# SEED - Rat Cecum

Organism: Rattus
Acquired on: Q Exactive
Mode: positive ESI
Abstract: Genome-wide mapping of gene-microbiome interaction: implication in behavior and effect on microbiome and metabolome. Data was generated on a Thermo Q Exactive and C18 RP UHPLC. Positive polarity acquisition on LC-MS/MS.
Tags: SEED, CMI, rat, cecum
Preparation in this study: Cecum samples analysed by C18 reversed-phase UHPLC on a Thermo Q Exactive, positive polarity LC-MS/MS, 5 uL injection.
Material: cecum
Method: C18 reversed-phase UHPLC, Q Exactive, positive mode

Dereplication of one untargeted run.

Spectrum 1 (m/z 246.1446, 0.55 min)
S (> 25 %): 70.066 [C4H8N+] / 86.096 [C5H12N+] / 87.056 [C3H7N2O+] / 110.024 [C5H4NO2+] / 141.102 [C7H13N2O+] / 166.086 [C9H12NO2+ (CH8N2O2 lost)] / 187.107 [C8H15N2O3+ (C2H5NO lost)] / 212.091 / 229.119
M (5–25 %): 200.140 [C9H18N3O2+ (CH2O2 lost)]
Result: Level 3: related to the [M+H]+ ion of aspartylleucine, CC(C)CC(NC(=O)C(N)CC(=O)O)C(=O)O, with +HN -O (-0.9840 Da). Likely C10H19N3O4, observed as [M+H]+. The formula is firmer than the structure.

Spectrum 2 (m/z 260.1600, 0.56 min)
S (> 25 %): 83.060 [C4H7N2+] / 84.044 [C4H6NO+] / 86.096 [C5H12N+] / 132.102 [C6H14NO2+] / 197.128 [C10H17N2O2+ (CH5NO2 lost)] / 242.149 [C11H20N3O3+ (H2O lost)] / 243.133
M (5–25 %): 101.071 [C4H9N2O+] / 129.066 [C5H9N2O2+] / 196.144 [C10H18N3O+ (CH2O2 + H2O lost)]
Result: Ion C11H22N3O4+, likely [M+H]+ of C11H21N3O4; structure open. Class: Carboxylic acids and derivatives. Confidence 0.99.
Candidates for C11H21N3O4 [M+H]+, with the chance of each: 0.10 Gln-Ile, CCC(C)C(NC(=O)C(N)CCC(N)=O)C(=O)O; 0.06 Gln-Leu, CC(C)CC(NC(=O)C(N)CCC(N)=O)C(=O)O; 0.84 something else

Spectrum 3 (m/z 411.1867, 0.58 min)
S (> 25 %): 131.081 [C5H11N2O2+] / 159.076 [C6H11N2O3+] / 182.081 [C9H12NO3+] / 253.118 [C12H17N2O4+]
M (5–25 %): 136.075 [C8H10NO+] / 165.054 [C9H9O3+] / 185.091 [C8H13N2O3+] / 190.116 / 230.113 [C9H16N3O4+] / 236.910
Result: Ion C18H27N4O7+, likely [M+H]+ of C18H26N4O7; structure open. Class: Polypeptides. Confidence 0.96.
Candidates for C18H26N4O7 [M+H]+, with the chance of each: 0.19 CC(NC(=O)C(N)CO)C(=O)NC(C)C(=O)NC(Cc1ccc(O)cc1)C(=O)O (in silico); 0.81 something else

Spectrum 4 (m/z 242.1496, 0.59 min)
S (> 25 %): 83.060 [C4H7N2+] / 86.096 [C5H12N+] / 196.144 [C10H18N3O+ (CH2O2 lost)] / 242.149 [C11H20N3O3+ (precursor)]
M (5–25 %): 84.044 [C4H6NO+] / 129.066 [C5H9N2O2+] / 132.102 [C6H14NO2+] / 197.128 [C10H17N2O2+ (CH3NO lost)]
W (≤ 5 %): 56.050
Result: Composition C11H20N3O3+; not identified further. Class: Carboxylic acids and derivatives. Confidence 0.99.

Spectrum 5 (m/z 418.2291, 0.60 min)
S (> 25 %): 60.045 [C2H6NO+] / 86.096 [C5H12N+] / 105.066 [C3H9N2O2+] / 181.061 [C8H9N2O3+] / 216.098 [C8H14N3O4+]
M (5–25 %): 72.081 [C4H10N+] / 101.853 / 199.072 / 203.140 / 219.003
Result: Ion C17H32N5O7+, likely [M+H]+ of C17H31N5O7; structure open. Confidence 0.95.
Candidates for C17H31N5O7 [M+H]+, with the chance of each: 0.15 CC(C)CC(NC(=O)C(CCC(N)=O)NC(=O)C(N)CO)C(=O)NC(C)C(=O)O (in silico); 0.85 something else

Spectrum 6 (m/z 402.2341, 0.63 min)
S (> 25 %): 86.096 [C5H12N+] / 154.097 [C7H12N3O+] / 182.092 [C8H12N3O2+]
M (5–25 %): 155.081 [C7H11N2O2+] / 172.108 [C7H14N3O2+] / 200.103 [C8H14N3O3+] / 203.138 [C9H19N2O3+] / 295.175 [C14H23N4O3+] / 313.185 [C14H25N4O4+ (C3H7NO2 lost)] / 384.223 [C17H30N5O5+ (H2O lost)]
Result: Ion C17H32N5O6+, likely [M+H]+ of C17H31N5O6; structure open. Class: Polypeptides. Confidence 0.98.
Candidates for C17H31N5O6 [M+H]+, with the chance of each: 0.19 CCC(C)C(NC(=O)C(C)NC(=O)C(N)CCC(N)=O)C(=O)NC(C)C(=O)O (in silico); 0.81 something else

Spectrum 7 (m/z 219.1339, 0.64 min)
S (> 25 %): 60.045 [C2H6NO+] / 86.096 [C5H12N+] / 132.102 [C6H14NO2+ (C3H5NO2 lost)] / 173.128 [C8H17N2O2+ (CH2O2 lost)]
M (5–25 %): 172.952 / 219.134 [C9H19N2O4+ (precursor)]
W (≤ 5 %): 72.081 [C4H10N+] / 90.055 [C3H8NO2+] / 128.107 [C7H14NO+ (C2H5NO3 lost)] / 184.097 [C9H14NO3+ (H2O + NH3 lost)]
Result: [M+H]+ of Serylleucine (C9H18N2O4); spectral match. CC(C)CC(NC(=O)C(N)CO)C(=O)O Isomers are not excluded. (Carboxylic acids and derivatives)

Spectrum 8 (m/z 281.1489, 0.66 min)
S (> 25 %): 72.081 [C4H10N+ valine immonium] / 136.075 [C8H10NO+ tyrosine immonium]
M (5–25 %): 182.081 [C9H12NO3+ (*NC(Cc1ccc(O)cc1)C(=O)O)]
W (≤ 5 %): 55.055 [C4H7+] / 86.096 / 104.107 / 116.087 / 120.081 / 165.055 [C9H9O3+ (*C(Cc1ccc(O)cc1)C(=O)O)] / 221.019
Result: Val-Tyr, C14H20N2O4, [M+H]+, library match (level 2). SMILES C(=O)(O)C(Cc1ccc(O)cc1)NC(=O)C(N)C(C)C. (Carboxylic acids and derivatives)

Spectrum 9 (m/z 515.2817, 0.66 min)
S (> 25 %): 70.065 [C4H8N+] / 141.102 [C7H13N2O+] / 147.076 [C5H11N2O3+] / 169.097 [C8H13N2O2+] / 234.107 [C8H16N3O5+]
M (5–25 %): 86.096 [C5H12N+] / 130.050 [C5H8NO3+] / 217.082 / 282.181 [C14H24N3O3+] / 335.884
Result: Ion C22H39N6O8+, likely [M+H]+ of C22H38N6O8; structure open. Class: Polypeptides. Confidence 0.98.
Candidates for C22H38N6O8 [M+H]+, with the chance of each: 0.15 CC(C)CC(NC(=O)C(C)NC(=O)C1CCCN1)C(=O)NC(CO)C(=O)NC(CCC(N)=O)C(=O)O (in silico); 0.85 something else

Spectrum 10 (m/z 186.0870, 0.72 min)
S (> 25 %): 72.081 [C4H10N+] / 86.096 [C5H12N+ (C2N2O3 lost)] / 141.066 [C6H9N2O2+ (CH3NO lost)] / 152.034
M (5–25 %): 70.029 [C3H4NO+] / 70.065 [C4H8N+] / 96.044 [C5H6NO+ (C2H6N2O2 lost)] / 99.055 [C4H7N2O+ (C3H5NO2 lost)] / 145.133 / 169.061 [C7H9N2O3+ (NH3 lost)]
Result: Composition C7H12N3O3+; not identified further. Class: Carboxylic acids and derivatives. Confidence 0.93.
Candidates for C7H11N3O3 [M+H]+, with the chance of each: 0.14 2-(5-methyl-3,6-dioxopiperazin-2-yl)acetamide, CC1NC(=O)C(CC(N)=O)NC1=O; 0.86 something else

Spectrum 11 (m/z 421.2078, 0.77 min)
S (> 25 %): 70.065 [C4H8N+] / 141.102 [C7H13N2O+] / 169.096 [C8H13N2O2+] / 240.134 [C11H18N3O3+]
M (5–25 %): 83.096 / 136.075 [C8H10NO+] / 165.056 / 182.081 [C9H12NO3+] / 253.118 [C12H17N2O4+] / 313.007
Result: Ion C20H29N4O6+, likely [M+H]+ of C20H28N4O6; structure open. Class: Polypeptides. Confidence 0.98.
Candidates for C20H28N4O6 [M+H]+, with the chance of each: 0.22 CC(NC(=O)C(C)NC(=O)C1CCCN1)C(=O)NC(Cc1ccc(O)cc1)C(=O)O (in silico); 0.78 something else

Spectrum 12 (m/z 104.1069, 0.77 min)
S (> 25 %): 104.107 [C5H14NO+ (precursor)]
M (5–25 %): 58.066 [C3H8N+ dimethyliminium] / 60.081 [C3H10N+ protonated trimethylamine] / 61.011 / 79.054 / 97.008
W (≤ 5 %): 53.039 [C4H5+ (CH9NO lost)] / 56.050 [C3H6N+ (C2H8O lost)] / 61.906 / 78.997
Result: Best structure, with high confidence: Choline, C[N+](C)(C)CCO (C5H14NO, [M]+). Class: Organonitrogen compounds. Confidence 0.91.
Candidates for C5H14NO [M]+, with the chance of each: 0.91 Choline, C[N+](C)(C)CCO; 0.09 something else

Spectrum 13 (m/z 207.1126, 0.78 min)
S (> 25 %): 87.055 [C3H7N2O+] / 120.080 [C8H10N+ (C3H5NO2 lost)] / 144.081 [C10H10N+ (CH5NO2 lost)] / 162.091 [C10H12NO+ (CH3NO lost)] / 207.112 [C11H15N2O2+ (precursor)]
M (5–25 %): 53.052 / 60.045 [C2H6NO+] / 70.029 [C3H4NO+] / 132.081 [C9H10N+ (C2H5NO2 lost)] / 134.096 [C9H12N+ (C2H3NO2 lost)]
Result: Composition C11H15N2O2+; not identified further. Confidence 0.99.

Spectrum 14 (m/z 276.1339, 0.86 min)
S (> 25 %): 83.060 [C4H7N2+] / 120.081 [C8H10N+] / 276.134 [C14H18N3O3+ (precursor)]
M (5–25 %): 84.044 [C4H6NO+] / 166.086 [C9H12NO2+] / 230.129 [C13H16N3O+ (CH2O2 lost)] / 231.113 [C13H15N2O2+ (CH3NO lost)]
W (≤ 5 %): 85.028 / 129.065
Result: Composition C14H18N3O3+; not identified further. Class: Carboxylic acids and derivatives. Confidence 1.00.

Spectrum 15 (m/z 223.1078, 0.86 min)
S (> 25 %): 120.081 [C8H10N+ phenylalanine immonium] / 166.086 [C9H12NO2+ (*NC(Cc1ccccc1)C(=O)O)]
M (5–25 %): 177.102 [C10H13N2O+ (CH2O2 lost)]
W (≤ 5 %): 72.948 / 121.084 / 149.060 [C9H9O2+ (*C(Cc1ccccc1)C(=O)O)]
Result: Glycyl-L-phenylalanine, C11H14N2O3, [M+H]+, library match (level 2). SMILES NCC(=O)NC(Cc1ccccc1)C(=O)O. Compound class: Organic acids and derivatives > Carboxylic acids and derivatives.

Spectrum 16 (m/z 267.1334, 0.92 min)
S (> 25 %): 74.060 [C3H8NO+] / 120.081 [C8H10N+ phenylalanine immonium] / 166.086 [C9H12NO2+ (*NC(Cc1ccccc1)C(=O)O)]
M (5–25 %): 56.050 [C3H6N+] / 221.128 [C12H17N2O2+ (CH2O2 lost)] / 267.133 [C13H19N2O4+ (precursor)]
W (≤ 5 %): 84.044 [C4H6NO+] / 84.959 / 167.089 / 249.123 [C13H17N2O3+ (H2O lost)]
Result: C13H18N2O4, seen as [M+H]+. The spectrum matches H-Thr-Phe-OH, CC(O)C(N)C(=O)NC(Cc1ccccc1)C(=O)O (MSI level 2). Compound class: Organic acids and derivatives / Carboxylic acids and derivatives.

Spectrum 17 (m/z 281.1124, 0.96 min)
S (> 25 %): 88.039 [C3H6NO2+] / 120.081 [C8H10N+ phenylalanine immonium] / 166.086 [C9H12NO2+] / 200.069 [C12H10NO2+ (CH7NO3 lost)]
M (5–25 %): 91.054 [C7H7+ benzyl/tropylium] / 175.087 [C10H11N2O+] / 221.092 [C11H13N2O3+ (*C(N)C(O)=NC(Cc1ccccc1)C(=O)O)] / 235.108 [C12H15N2O3+ (CH2O2 lost)] / 246.076 [C13H12NO4+ (H2O + NH3 lost)]
W (≤ 5 %): 149.059 [C9H9O2+ (*C(Cc1ccccc1)C(=O)O)]
Result: Asp-Phe, C13H16N2O5, [M+H]+, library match (level 2). SMILES NC(CC(=O)O)C(O)=NC(Cc1ccccc1)C(=O)O. (Carboxylic acids and derivatives)

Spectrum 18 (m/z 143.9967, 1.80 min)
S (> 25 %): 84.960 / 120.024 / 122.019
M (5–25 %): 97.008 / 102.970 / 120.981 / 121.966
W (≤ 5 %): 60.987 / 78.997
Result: Unknown.

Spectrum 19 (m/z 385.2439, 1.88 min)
S (> 25 %): 70.065 [C4H8N+] / 183.149 [C10H19N2O+] / 211.144 [C11H19N2O2+]
M (5–25 %): 53.894 / 63.079 / 72.081 [C4H10N+] / 86.096 [C5H12N+]
Result: Ion C18H33N4O5+, likely [M+H]+ of C18H32N4O5; structure open. Class: Polypeptides. Confidence 0.97.
Candidates for C18H32N4O5 [M+H]+, with the chance of each: 0.14 CCC(C)C(NC(=O)C1CCCN1)C(=O)NC(C(=O)NCC(=O)O)C(C)C (in silico); 0.07 CC(C)CC(NC(=O)C1CCCN1)C(=O)NC(C(=O)NCC(=O)O)C(C)C (in silico); 0.79 something else

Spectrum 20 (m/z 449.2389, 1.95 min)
S (> 25 %): 70.065 [C4H8N+] / 169.133 [C9H17N2O+] / 197.128 [C10H17N2O2+]
M (5–25 %): 72.081 [C4H10N+] / 86.097 [C5H12N+] / 86.919 / 143.117 [C7H15N2O+] / 253.119 [C12H17N2O4+] / 268.166
Result: Ion C22H33N4O6+, likely [M+H]+ of C22H32N4O6; structure open. Class: Polypeptides. Confidence 0.99.
Candidates for C22H32N4O6 [M+H]+, with the chance of each: 0.22 CC(NC(=O)C(NC(=O)C1CCCN1)C(C)C)C(=O)NC(Cc1ccc(O)cc1)C(=O)O (in silico); 0.78 something else

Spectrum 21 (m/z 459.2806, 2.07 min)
S (> 25 %): 72.081 [C4H10N+] / 86.096 [C5H12N+] / 148.060 [C5H10NO4+] / 185.164 [C10H21N2O+] / 213.159 [C11H21N2O2+] / 247.128 [C10H19N2O5+]
M (5–25 %): 84.081 [C5H10N+] / 129.102 [C6H13N2O+] / 210.999 / 358.089
Result: Ion C21H39N4O7+, likely [M+H]+ of C21H38N4O7; structure open. Class: Polypeptides. Confidence 0.98.

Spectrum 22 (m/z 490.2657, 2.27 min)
S (> 25 %): 70.065 [C4H8N+] / 147.076 [C5H11N2O3+] / 217.133 [C13H17N2O+] / 245.128 [C14H17N2O2+] / 246.146
M (5–25 %): 72.081 [C4H10N+] / 120.081 [C8H10N+] / 130.050 [C5H8NO3+] / 344.197 [C19H26N3O3+] / 490.265 [C24H36N5O6+ (precursor)]
Result: Ion C24H36N5O6+, likely [M+H]+ of C24H35N5O6; structure open. Class: Polypeptides. Confidence 0.99.
Candidates for C24H35N5O6 [M+H]+, with the chance of each: 0.23 CC(C)C(NC(=O)C(Cc1ccccc1)NC(=O)C1CCCN1)C(=O)NC(CCC(N)=O)C(=O)O (in silico); 0.77 something else

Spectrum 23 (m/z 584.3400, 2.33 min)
S (> 25 %): 70.065 [C4H8N+] / 86.096 [C5H12N+] / 147.076 [C5H11N2O3+] / 183.149 [C10H19N2O+] / 211.144 [C11H19N2O2+] / 261.118 [C9H17N4O5+]
M (5–25 %): 184.152 / 226.082 / 244.092 [C9H14N3O5+] / 324.229 [C17H30N3O3+]
Result: Ion C26H46N7O8+, likely [M+H]+ of C26H45N7O8; structure open. Class: Polypeptides. Confidence 0.97.

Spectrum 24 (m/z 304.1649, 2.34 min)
S (> 25 %): 72.081 [C4H10N+ valine immonium] / 188.070 [C11H10NO2+ (*C(Cc1c[nH]c2ccccc12)C(=O)O)] / 205.097 [C11H13N2O2+ (*NC(Cc1c[nH]c2ccccc12)C(=O)O)]
M (5–25 %): 55.055 [C4H7+] / 127.086 [C6H11N2O+] / 146.060 [C9H8NO+] / 159.091 [C10H11N2+ tryptophan immonium] / 189.073 / 304.165 [C16H22N3O3+ (precursor)]
W (≤ 5 %): 132.081 [C9H10N+ (*Cc1c[nH]c2ccccc12)]
Result: C16H21N3O3, seen as [M+H]+. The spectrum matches Val-trp, CC(C)C(N)C(=O)NC(Cc1c[nH]c2ccccc12)C(=O)O (MSI level 2). Belongs to Organic acids and derivatives / Carboxylic acids and derivatives.

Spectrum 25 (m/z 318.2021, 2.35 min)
S (> 25 %): 72.081 [C4H10N+] / 86.096 [C5H12N+] / 132.102 [C6H14NO2+] / 159.113 [C7H15N2O2+] / 187.107 [C8H15N2O3+] / 219.134 [C9H19N2O4+ (C5H9NO lost)]
M (5–25 %): 60.045 [C2H6NO+] / 70.065 [C4H8N+] / 173.128 [C8H17N2O2+] / 201.123 [C9H17N2O3+]
Result: Ion C14H28N3O5+, likely [M+H]+ of C14H27N3O5; structure open. Class: Polypeptides. Confidence 1.00.
Candidates for C14H27N3O5 [M+H]+, with the chance of each: 0.30 Val-Ser-Leu, CC(C)CC(NC(=O)C(CO)NC(=O)C(N)C(C)C)C(=O)O; 0.09 Val-Ser-Ile, CCC(C)C(NC(=O)C(CO)NC(=O)C(N)C(C)C)C(=O)O; 0.61 something else

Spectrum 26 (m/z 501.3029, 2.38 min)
S (> 25 %): 86.096 [C5H12N+] / 131.118 [C6H15N2O+] / 242.149 [C11H20N3O3+] / 243.133 [C11H19N2O4+] / 260.160 [C11H22N3O4+]
M (5–25 %): 84.044 [C4H6NO+] / 101.071 [C4H9N2O+] / 132.102 [C6H14NO2+] / 197.128 [C10H17N2O2+] / 225.123 [C11H17N2O3+]
Result: Ion C22H41N6O7+, likely [M+H]+ of C22H40N6O7; structure open. Class: Polypeptides. Confidence 0.98.

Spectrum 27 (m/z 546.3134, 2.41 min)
S (> 25 %): 86.096 [C5H12N+] / 159.113 [C7H15N2O2+] / 187.108 [C8H15N2O3+] / 300.191 [C14H26N3O4+]
M (5–25 %): 70.066 [C4H8N+] / 72.081 [C4H10N+] / 84.044 [C4H6NO+] / 101.071 [C4H9N2O+] / 185.164 [C10H21N2O+] / 213.160 [C11H21N2O2+]
Result: Ion C24H44N5O9+, likely [M+H]+ of C24H43N5O9; structure open. Class: Carboxylic acids and derivatives. Confidence 0.91.

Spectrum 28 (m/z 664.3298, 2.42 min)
S (> 25 %): 70.065 [C4H8N+] / 86.096 [C5H12N+] / 141.102 [C7H13N2O+] / 169.097 [C8H13N2O2+] / 350.170 [C17H24N3O5+]
M (5–25 %): 157.097 [C7H13N2O2+] / 182.081 [C9H12NO3+] / 185.091 [C8H13N2O3+] / 238.118 [C11H16N3O3+] / 437.203 [C20H29N4O7+]
Result: Ion C30H46N7O10+, likely [M+H]+ of C30H45N7O10; structure open. Class: Polypeptides. Confidence 0.91.
Candidates for C30H45N7O10 [M+H]+, with the chance of each: 0.17 CC(C)CC(N)C(=O)NC(CC(N)=O)C(=O)NC(CO)C(=O)N1CCCC1C(=O)NC(C)C(=O)NC(Cc1ccc(O)cc1)C(=O)O (in silico); 0.83 something else

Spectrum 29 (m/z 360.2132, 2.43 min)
S (> 25 %): 72.081 [C4H10N+] / 86.097 [C5H12N+] / 201.123 [C9H17N2O3+] / 229.118 [C10H17N2O4+] / 243.134 [C11H19N2O4+]
M (5–25 %): 70.065 [C4H8N+] / 84.081 [C5H10N+] / 102.055 [C4H8NO2+] / 129.102 [C6H13N2O+] / 197.127 [C10H17N2O2+]
Result: Ion C16H30N3O6+, likely [M+H]+ of C16H29N3O6; structure open. Confidence 0.98.

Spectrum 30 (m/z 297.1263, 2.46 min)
S (> 25 %): 56.050 [C3H6N+] / 104.053 [C4H10NS+ (*C(N)CCSC)]
M (5–25 %): 61.011 [C2H5S+] / 120.080 [C8H10N+ phenylalanine immonium] / 166.086 [C9H12NO2+ (*NC(Cc1ccccc1)C(=O)O)] / 249.123 [C13H17N2O3+ (CH4S lost)]
W (≤ 5 %): 72.081 [C4H10N+] / 74.060 [C3H8NO+] / 86.096 [C5H12N+]
Result: C14H20N2O3S, seen as [M+H]+. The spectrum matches H-Met-Phe-OH, CSCCC(N)C(=O)NC(Cc1ccccc1)C(=O)O (MSI level 2). (Organic acids and derivatives / Carboxylic acids and derivatives)

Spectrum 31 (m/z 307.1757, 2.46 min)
S (> 25 %): 177.054 [C10H9O3+] / 307.176 [C15H23N4O3+ (precursor)]
M (5–25 %): 70.065 [C4H8N+] / 72.081 [C4H10N+] / 114.102 [C5H12N3+] / 145.028 [C9H5O2+] / 248.128 [C14H18NO3+ (CH5N3 lost)] / 290.150 [C15H20N3O3+ (NH3 lost)]
W (≤ 5 %): 115.086 / 178.058
Result: [M+H]+ of C15H22N4O3: Feruloyl agmatine, COc1cc(C=CC(=O)NCCCCNC(=N)N)ccc1O, or an isomer much like it. Class: Cinnamic acids and derivatives. Confidence 0.91.
Candidates for C15H22N4O3 [M+H]+, with the chance of each: 0.44 Feruloyl agmatine, COc1cc(C=CC(=O)NCCCCNC(=N)N)ccc1O; 0.56 something else

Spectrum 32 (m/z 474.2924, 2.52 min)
S (> 25 %): 86.096 [C5H12N+] / 131.118 [C6H15N2O+]
M (5–25 %): 70.065 [C4H8N+] / 72.081 [C4H10N+] / 74.060 [C3H8NO+] / 215.139 [C10H19N2O3+] / 225.123 [C11H17N2O3+] / 242.150 [C11H20N3O3+] / 343.198 [C15H27N4O5+]
W (≤ 5 %): 233.148
Result: Ion C21H40N5O7+, likely [M+H]+ of C21H39N5O7; structure open. Confidence 0.99.

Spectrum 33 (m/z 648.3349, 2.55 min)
S (> 25 %): 70.065 [C4H8N+] / 86.096 [C5H12N+] / 141.102 [C7H13N2O+] / 169.097 [C8H13N2O2+] / 228.134 [C10H18N3O3+] / 240.134 [C11H18N3O3+] / 421.205
M (5–25 %): 182.081 [C9H12NO3+] / 253.118 [C12H17N2O4+] / 450.231 [C16H32N7O8+]
Result: Ion C30H46N7O9+, likely [M+H]+ of C30H45N7O9; structure open. Confidence 0.90.
Candidates for C30H45N7O9 [M+H]+, with the chance of each: 0.15 CC(C)CC(N)C(=O)NC(CC(N)=O)C(=O)N1CCCC1C(=O)NC(C)C(=O)NC(C)C(=O)NC(Cc1ccc(O)cc1)C(=O)O (in silico); 0.85 something else

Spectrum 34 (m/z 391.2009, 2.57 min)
S (> 25 %): 56.050 [C3H6N+] / 104.053 [C4H10NS+] / 149.074 [C5H13N2OS+] / 260.106 [C10H18N3O3S+]
M (5–25 %): 70.065 [C4H8N+] / 86.096 [C5H12N+] / 242.149 [C11H20N3O3+] / 243.079 [C10H15N2O3S+] / 243.134 [C11H19N2O4+]
W (≤ 5 %): 61.011
Result: Ion C16H31N4O5S+, likely [M+H]+ of C16H30N4O5S; structure open. Class: Carboxylic acids and derivatives. Confidence 0.99.

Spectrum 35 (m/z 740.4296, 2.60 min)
S (> 25 %): 70.065 [C4H8N+] / 86.096 [C5H12N+] / 169.133 [C9H17N2O+] / 197.128 [C10H17N2O2+]
M (5–25 %): 101.071 [C4H9N2O+] / 132.076 [C4H10N3O2+] / 226.082 [C9H12N3O4+] / 228.134 [C10H18N3O3+] / 243.108 [C9H15N4O4+] / 342.173 [C9H24N7O7+]
Result: Ion C33H58N9O10+, likely [M+H]+ of C33H57N9O10; structure open. Class: Polypeptides. Confidence 0.95.

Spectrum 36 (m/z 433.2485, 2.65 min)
S (> 25 %): 86.096 [C5H12N+]
M (5–25 %): 70.065 [C4H8N+] / 72.081 [C4H10N+] / 143.118 [C7H15N2O+] / 171.112 [C8H15N2O2+] / 263.142 [C11H23N2O3S+]
W (≤ 5 %): 84.044 [C4H6NO+] / 136.076 / 150.058 [C5H12NO2S+] / 320.171
Result: Ion C19H37N4O5S+, likely [M+H]+ of C19H36N4O5S; structure open. Class: Polypeptides. Confidence 0.97.

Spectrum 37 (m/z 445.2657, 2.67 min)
S (> 25 %): 72.081 [C4H10N+] / 86.096 [C5H12N+] / 171.149 [C9H19N2O+]
M (5–25 %): 70.065 [C4H8N+] / 84.044 [C4H6NO+] / 84.081 [C5H10N+] / 132.102 [C6H14NO2+] / 199.144 [C10H19N2O2+] / 201.124 [C9H17N2O3+] / 247.129 [C10H19N2O5+]
Result: Ion C20H37N4O7+, likely [M+H]+ of C20H36N4O7; structure open. Confidence 0.99.
Candidates for C20H36N4O7 [M+H]+, with the chance of each: 0.09 CCC(C)C(NC(=O)C(CC(=O)O)NC(=O)C(NC(=O)C(N)C(C)C)C(C)C)C(=O)O (in silico); 0.06 CCC(C)C(NC(=O)C(NC(=O)C(N)C(C)C)C(C)C)C(=O)NC(CC(=O)O)C(=O)O; 0.05 CC(C)CC(NC(=O)C(CC(=O)O)NC(=O)C(NC(=O)C(N)C(C)C)C(C)C)C(=O)O (in silico); 0.80 something else

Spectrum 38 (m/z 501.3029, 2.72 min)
S (> 25 %): 84.044 [C4H6NO+] / 86.096 [C5H12N+] / 128.082 [C5H10N3O+] / 129.066 [C5H9N2O2+] / 239.114 [C10H15N4O3+] / 240.097 [C10H14N3O4+]
M (5–25 %): 101.071 [C4H9N2O+] / 146.092 [C5H12N3O2+] / 211.119 [C9H15N4O2+] / 245.186 [C12H25N2O3+]
Result: Ion C22H41N6O7+, likely [M+H]+ of C22H40N6O7; structure open. Class: Polypeptides. Confidence 0.96.
